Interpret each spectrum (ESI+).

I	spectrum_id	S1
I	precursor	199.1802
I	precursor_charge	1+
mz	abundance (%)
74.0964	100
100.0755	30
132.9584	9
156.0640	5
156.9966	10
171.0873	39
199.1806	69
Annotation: C11H23N2O+; most likely C11H22N2O as [M+H]+. No structure assigned. Likely class: Organic carbonic acids and derivatives. (p = 0.98). Eluted at 4.8 min.
Annotated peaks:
74.0964 C4H12N+
100.0755 C5H10NO+ (C6H13N lost)
199.1806 precursor
Ranked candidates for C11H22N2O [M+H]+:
3-cyclohexyl-1,1-diethylurea, CCN(CC)C(=O)NC1CCCCC1, p=0.20
3-(cyclopentylmethyl)-1,1-diethylurea, CCN(CC)C(=O)NCC1CCCC1, p=0.04
not listed, p=0.76

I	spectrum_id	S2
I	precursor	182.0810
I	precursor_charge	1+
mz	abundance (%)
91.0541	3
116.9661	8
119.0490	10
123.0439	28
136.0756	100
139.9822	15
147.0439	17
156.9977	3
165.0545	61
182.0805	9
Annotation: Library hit: Tyrosine; C9H11NO3; [M+H]+; NC(Cc1ccc(O)cc1)C(=O)O. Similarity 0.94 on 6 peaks. Eluted at 4.8 min.
Annotated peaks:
91.0541 C7H7+ (C2H5NO3 lost)
119.0490 C8H7O+ (CH5NO2 lost)
123.0439 C7H7O2+ (C2H5NO lost)
136.0756 C8H10NO+ (CH2O2 lost)
147.0439 C9H7O2+ (H2O + NH3 lost)
165.0545 C9H9O3+ (NH3 lost)
182.0805 precursor

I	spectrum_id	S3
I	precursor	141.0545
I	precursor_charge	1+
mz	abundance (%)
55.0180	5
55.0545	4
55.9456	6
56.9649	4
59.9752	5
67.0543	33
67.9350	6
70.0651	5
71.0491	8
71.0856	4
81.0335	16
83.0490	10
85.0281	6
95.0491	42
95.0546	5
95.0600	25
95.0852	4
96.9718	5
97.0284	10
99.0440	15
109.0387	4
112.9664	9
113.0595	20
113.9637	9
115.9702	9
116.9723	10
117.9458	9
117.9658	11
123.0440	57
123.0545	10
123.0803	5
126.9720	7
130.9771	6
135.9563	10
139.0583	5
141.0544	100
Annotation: Composition C7H9O3+; not identified further. (p = 0.99). Eluted at 4.8 min.
Annotated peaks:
55.0180 C3H3O+ (C4H6O2 lost)
55.0545 C4H7+ (C3H2O3 lost)
67.0543 C5H7+ (C2H2O3 lost)
71.0491 C4H7O+ (C3H2O2 lost)
81.0335 C5H5O+ (C2H4O2 lost)
83.0490 C5H7O+ (C2H2O2 lost)
85.0281 C4H5O2+ (C3H4O lost)
95.0491 C6H7O+ (CH2O2 lost)
97.0284 C5H5O2+ (C2H4O lost)
99.0440 C5H7O2+ (C2H2O lost)
113.0595 C6H9O2+ (CO lost)
123.0440 C7H7O2+ (H2O lost)
141.0544 precursor

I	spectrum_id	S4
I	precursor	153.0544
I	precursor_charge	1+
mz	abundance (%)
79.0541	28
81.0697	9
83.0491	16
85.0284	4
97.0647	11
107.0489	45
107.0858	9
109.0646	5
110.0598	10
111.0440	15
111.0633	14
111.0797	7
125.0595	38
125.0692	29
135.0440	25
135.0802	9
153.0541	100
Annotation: Composition C8H9O3+; not identified further. (p = 1.00). Eluted at 4.8 min.
Annotated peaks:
79.0541 C6H7+ (C2H2O3 lost)
81.0697 C6H9+ (C2O3 lost)
83.0491 C5H7O+ (C3H2O2 lost)
85.0284 C4H5O2+ (C4H4O lost)
97.0647 C6H9O+ (C2O2 lost)
107.0489 C7H7O+ (CH2O2 lost)
109.0646 C7H9O+ (CO2 lost)
111.0440 C6H7O2+ (C2H2O lost)
125.0595 C7H9O2+ (CO lost)
135.0440 C8H7O2+ (H2O lost)
153.0541 precursor

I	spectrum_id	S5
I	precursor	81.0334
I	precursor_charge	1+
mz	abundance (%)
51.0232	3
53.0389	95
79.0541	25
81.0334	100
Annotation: Composition C5H5O+; not identified further. (p = 0.97). Eluted at 4.8 min.
Annotated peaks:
53.0389 C4H5+ (CO lost)
81.0334 precursor

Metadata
Organism or sample type: Homo sapiens
Material: breast milk
Method: LC-MS/MS positive, data-dependent MS2 setting IE2
Study: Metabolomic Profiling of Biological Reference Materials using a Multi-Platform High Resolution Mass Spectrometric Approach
Keywords: Metabolomics, Biofluid
